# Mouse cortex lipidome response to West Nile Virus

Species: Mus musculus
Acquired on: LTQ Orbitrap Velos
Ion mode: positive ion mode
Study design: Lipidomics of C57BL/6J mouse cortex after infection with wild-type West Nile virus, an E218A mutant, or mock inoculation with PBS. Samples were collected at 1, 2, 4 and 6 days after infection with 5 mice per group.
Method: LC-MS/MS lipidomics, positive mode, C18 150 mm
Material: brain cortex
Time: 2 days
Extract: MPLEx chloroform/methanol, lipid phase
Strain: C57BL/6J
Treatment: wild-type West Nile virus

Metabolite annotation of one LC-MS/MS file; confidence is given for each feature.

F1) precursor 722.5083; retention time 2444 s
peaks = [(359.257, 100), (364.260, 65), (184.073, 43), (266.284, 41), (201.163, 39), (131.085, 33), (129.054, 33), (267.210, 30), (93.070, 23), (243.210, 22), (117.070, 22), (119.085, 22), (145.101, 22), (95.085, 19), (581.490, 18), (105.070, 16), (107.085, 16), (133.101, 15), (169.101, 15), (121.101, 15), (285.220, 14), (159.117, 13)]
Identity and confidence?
Ion formula C41H73NO7P+; adduct and structure open. Class: Glycerophospholipids.
Fragment ions: 93.070 C7H9+; 95.085 C7H11+; 105.070 C8H9+; 107.085 C8H11+; 117.070 C9H9+; 119.085 C9H11+; 121.101 C9H13+; 129.054 C6H9O3+; 131.085 C10H11+; 133.101 C10H13+; 145.101 C11H13+; 159.117 C12H15+; 169.101 C13H13+; 184.073 C5H15NO4P+; 201.163 C15H21+; 243.210 C18H27+; 266.284 C18H36N+; 267.210 C20H27+; 285.220 C20H29O+; 359.257 C23H35O3+; 364.260 C18H39NO4P+

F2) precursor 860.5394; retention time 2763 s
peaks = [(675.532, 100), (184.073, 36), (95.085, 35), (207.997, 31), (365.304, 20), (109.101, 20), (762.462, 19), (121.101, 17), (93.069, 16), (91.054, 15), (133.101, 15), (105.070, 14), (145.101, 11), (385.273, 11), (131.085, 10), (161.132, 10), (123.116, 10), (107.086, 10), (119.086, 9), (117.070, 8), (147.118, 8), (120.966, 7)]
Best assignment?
PS 42:8, C48H78NO10P, [M+H]+; phosphatidylserine by its class-specific fragments. Sum composition; the individual chains are not resolved.
Fragment ions: 91.054 C7H7+; 93.069 C7H9+; 95.085 C7H11+; 105.070 C8H9+; 107.086 C8H11+; 109.101 C8H13+; 117.070 C9H9+; 119.086 C9H11+; 121.101 C9H13+; 123.116 C9H15+; 131.085 C10H11+; 133.101 C10H13+; 145.101 C11H13+; 161.132 C12H17+; 365.304 C23H41O3+; 385.273 C25H37O3+; 762.462 C46H67O7P+•

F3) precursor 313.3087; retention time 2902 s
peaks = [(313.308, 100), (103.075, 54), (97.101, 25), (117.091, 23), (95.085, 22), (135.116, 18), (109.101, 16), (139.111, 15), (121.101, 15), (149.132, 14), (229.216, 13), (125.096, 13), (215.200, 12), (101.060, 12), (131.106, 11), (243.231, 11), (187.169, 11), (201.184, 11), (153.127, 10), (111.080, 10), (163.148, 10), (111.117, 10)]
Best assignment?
Ion formula C20H41O2+; adduct and structure open. Class: Fatty Acyls.
Fragment ions: 95.085 C7H11+; 97.101 C7H13+; 101.060 C5H9O2+; 103.075 C5H11O2+; 109.101 C8H13+; 111.080 C7H11O+; 111.117 C8H15+; 117.091 C6H13O2+; 121.101 C9H13+; 125.096 C8H13O+; 131.106 C7H15O2+; 135.116 C10H15+; 139.111 C9H15O+; 149.132 C11H17+; 153.127 C10H17O+; 163.148 C12H19+; 187.169 C11H23O2+; 201.184 C12H25O2+; 215.200 C13H27O2+ loss of C7H14; 229.216 C14H29O2+ loss of C6H12; 243.231 C15H31O2+ loss of C5H10; 313.308 C20H41O2+ precursor

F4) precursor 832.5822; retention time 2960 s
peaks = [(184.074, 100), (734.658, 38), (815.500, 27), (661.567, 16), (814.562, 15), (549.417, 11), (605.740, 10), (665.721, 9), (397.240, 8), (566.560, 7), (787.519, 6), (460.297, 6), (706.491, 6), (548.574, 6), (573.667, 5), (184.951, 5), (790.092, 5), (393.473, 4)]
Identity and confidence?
[M+H]+ of PC 40:7, C48H82NO8P (rule-based lipid annotation).
Fragment ions: 184.074 C12H10NO+; 460.297 C27H43NO3P+; 548.574 C37H74NO+; 661.567 C42H78O3P+

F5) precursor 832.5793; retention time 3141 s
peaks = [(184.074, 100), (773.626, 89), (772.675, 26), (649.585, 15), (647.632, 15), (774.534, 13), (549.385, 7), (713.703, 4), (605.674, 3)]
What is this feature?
Level 3: PC 40:7 | C48H82NO8P | [M+H]+.

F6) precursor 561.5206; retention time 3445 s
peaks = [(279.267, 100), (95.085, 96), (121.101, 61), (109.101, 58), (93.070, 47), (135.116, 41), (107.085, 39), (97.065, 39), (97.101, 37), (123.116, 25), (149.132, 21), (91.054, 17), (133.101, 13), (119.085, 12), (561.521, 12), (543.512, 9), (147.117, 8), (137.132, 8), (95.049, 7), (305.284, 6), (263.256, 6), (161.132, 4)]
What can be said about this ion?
Ion formula probably C37H69O3+.
Fragment ions: 91.054 C7H7+; 93.070 C7H9+; 95.049 C6H7O+; 95.085 C7H11+; 97.065 C6H9O+; 97.101 C7H13+; 107.085 C8H11+; 109.101 C8H13+; 119.085 C9H11+; 121.101 C9H13+; 123.116 C9H15+; 133.101 C10H13+; 135.116 C10H15+; 137.132 C10H17+; 147.117 C11H15+; 149.132 C11H17+; 161.132 C12H17+; 279.267 C19H35O+; 305.284 C21H37O+; 543.512 C37H67O2+ loss of H2O; 561.521 C37H69O3+ precursor

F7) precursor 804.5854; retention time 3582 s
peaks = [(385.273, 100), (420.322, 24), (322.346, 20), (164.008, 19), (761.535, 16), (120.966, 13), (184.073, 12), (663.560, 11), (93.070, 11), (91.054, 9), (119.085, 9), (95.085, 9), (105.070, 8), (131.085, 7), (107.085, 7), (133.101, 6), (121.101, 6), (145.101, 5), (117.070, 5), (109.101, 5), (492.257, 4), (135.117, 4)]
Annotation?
Ion formula C47H83NO7P+; adduct and structure open. Class: Glycerophospholipids.
Fragment ions: 91.054 C7H7+; 93.070 C7H9+; 95.085 C7H11+; 105.070 C8H9+; 107.085 C8H11+; 109.101 C8H13+; 117.070 C9H9+; 119.085 C9H11+; 121.101 C9H13+; 131.085 C10H11+; 133.101 C10H13+; 145.101 C11H13+; 184.073 C5H15NO4P+; 322.346 C22H44N+; 385.273 C25H37O3+; 420.322 C22H47NO4P+; 761.535 C44H76NO7P+•

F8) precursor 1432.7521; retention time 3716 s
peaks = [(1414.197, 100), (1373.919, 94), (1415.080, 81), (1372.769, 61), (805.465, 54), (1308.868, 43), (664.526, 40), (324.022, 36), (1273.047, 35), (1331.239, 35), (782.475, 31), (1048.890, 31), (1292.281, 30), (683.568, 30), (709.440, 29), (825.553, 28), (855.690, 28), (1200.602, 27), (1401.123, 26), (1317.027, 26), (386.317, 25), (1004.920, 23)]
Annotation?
No annotation.

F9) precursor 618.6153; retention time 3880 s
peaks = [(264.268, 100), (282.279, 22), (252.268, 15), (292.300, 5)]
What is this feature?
Ion formula C41H80NO2+; adduct and structure open. Class: Sphingolipids.
Fragment ions: 252.268 C17H34N+; 264.268 C18H34N+; 282.279 C18H36NO+; 292.300 C20H38N+

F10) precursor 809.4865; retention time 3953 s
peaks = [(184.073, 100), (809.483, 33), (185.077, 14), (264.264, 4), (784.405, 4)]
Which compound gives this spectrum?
No annotation.

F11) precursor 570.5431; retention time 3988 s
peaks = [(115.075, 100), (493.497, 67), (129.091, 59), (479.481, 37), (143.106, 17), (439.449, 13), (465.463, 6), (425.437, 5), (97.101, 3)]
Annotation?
Ion C35H72NO4+, likely [M+NH4]+ of C35H68O4; structure open.
Fragment ions: 115.075 C6H11O2+; 129.091 C7H13O2+; 143.106 C8H15O2+; 439.449 C29H59O2+; 479.481 C32H63O2+ loss of C3H9NO2; 493.497 C33H65O2+ loss of C2H7NO2

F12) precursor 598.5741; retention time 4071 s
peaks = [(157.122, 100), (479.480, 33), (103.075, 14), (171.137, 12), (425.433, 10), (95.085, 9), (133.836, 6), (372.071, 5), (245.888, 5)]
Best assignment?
Ion formula probably C37H76NO4+.
Fragment ions: 95.085 C7H11+; 103.075 C5H11O2+; 157.122 C9H17O2+; 171.137 C10H19O2+; 425.433 C28H57O2+; 479.480 C32H63O2+

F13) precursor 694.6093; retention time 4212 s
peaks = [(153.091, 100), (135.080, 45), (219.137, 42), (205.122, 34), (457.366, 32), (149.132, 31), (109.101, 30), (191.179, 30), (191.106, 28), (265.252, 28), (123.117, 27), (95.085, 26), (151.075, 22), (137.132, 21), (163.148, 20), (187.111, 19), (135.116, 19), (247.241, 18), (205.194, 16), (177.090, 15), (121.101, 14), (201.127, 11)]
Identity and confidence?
Ion C46H80NO3+, likely [M+NH4]+ of C46H76O3; structure open.
Candidates for C46H76O3 [M+NH4]+, with the chance of each: CCCCCCCCCCCCCCCCCC(=O)Oc1cc2c(c(C)c1C)OC(C)(CCC=C(C)CCC=C(C)CCC=C(C)C)CC2 (in silico) (0.11); something else (0.89)
Fragment ions: 95.085 C7H11+; 109.101 C8H13+; 121.101 C9H13+; 123.117 C9H15+; 135.080 C9H11O+; 135.116 C10H15+; 137.132 C10H17+; 149.132 C11H17+; 151.075 C9H11O2+; 153.091 C9H13O2+; 163.148 C12H19+; 177.090 C11H13O2+; 187.111 C13H15O+; 191.106 C12H15O2+; 191.179 C14H23+; 201.127 C14H17O+; 205.122 C13H17O2+; 205.194 C15H25+; 219.137 C14H19O2+; 247.241 C18H31+; 265.252 C18H33O+; 457.366 C30H49O3+

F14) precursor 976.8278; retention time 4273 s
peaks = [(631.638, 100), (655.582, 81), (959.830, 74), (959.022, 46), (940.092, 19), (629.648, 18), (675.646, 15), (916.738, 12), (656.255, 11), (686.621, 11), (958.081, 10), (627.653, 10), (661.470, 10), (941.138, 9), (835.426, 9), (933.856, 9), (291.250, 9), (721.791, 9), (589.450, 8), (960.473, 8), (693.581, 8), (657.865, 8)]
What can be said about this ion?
Ion formula C63H110NO6+; adduct and structure open. Class: Glycerolipids.
Fragment ions: 631.638 C43H83O2+; 655.582 C47H75O+; 686.621 C48H80NO+; 693.581 C46H77O4+; 959.830 C63H109NO5+•
